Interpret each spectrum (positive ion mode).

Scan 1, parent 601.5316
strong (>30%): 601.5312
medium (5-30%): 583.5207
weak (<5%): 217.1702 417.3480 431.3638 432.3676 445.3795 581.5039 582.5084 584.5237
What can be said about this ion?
Formula C36H73O4P ([M+H]+), rings plus double bonds: 1. No structure assigned. Retention time: 8.0 min.
Fragment ions: 601.5312 C36H74O4P+ (precursor) | 583.5207 C36H72O3P+ (H2O lost) | 445.3795 C26H54O3P+ (C10H20O lost) | 431.3638 C25H52O3P+ (C11H22O lost) | 417.3480 C24H50O3P+ (C12H24O lost)

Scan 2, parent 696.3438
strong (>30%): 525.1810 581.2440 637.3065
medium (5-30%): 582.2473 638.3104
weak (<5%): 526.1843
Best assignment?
Formula C37H42FN9O4 ([M+H]+), rings plus double bonds: 21. No structure assigned. Retention time: 8.3 min.
Fragment ions: 637.3065 C35H38FN8O3+ (C2H5NO lost) | 525.1810 C27H22FN8O3+ (C10H21NO lost)

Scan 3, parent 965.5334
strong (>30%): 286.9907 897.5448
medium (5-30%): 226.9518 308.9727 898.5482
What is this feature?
No confident match or formula. Retention time: 10.8 min.

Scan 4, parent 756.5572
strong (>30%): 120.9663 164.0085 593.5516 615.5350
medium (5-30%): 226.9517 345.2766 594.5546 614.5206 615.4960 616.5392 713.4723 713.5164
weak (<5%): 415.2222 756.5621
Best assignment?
Not annotated. Retention time: 10.8 min.

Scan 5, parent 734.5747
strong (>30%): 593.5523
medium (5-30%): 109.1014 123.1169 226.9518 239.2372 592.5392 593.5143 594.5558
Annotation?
The ion is C40H81NO8P+. Class: Glycerophospholipids. Retention time: 10.8 min.
Fragment ions: 593.5523 C38H73O4+ (C2H8NO4P lost) | 593.5143 C37H69O5+ (C3H12NO3P lost) | 239.2372 C16H31O+ | 123.1169 C9H15+ | 109.1014 C8H13+

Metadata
Organism: Streptomyces sp.
Mass spectrometer: Q Exactive
Run details: extract: methanol; method: C18 reversed phase, positive mode DDA, Q Exactive; material: culture extract; medium: ISP-2 agar; time: 14 days
Data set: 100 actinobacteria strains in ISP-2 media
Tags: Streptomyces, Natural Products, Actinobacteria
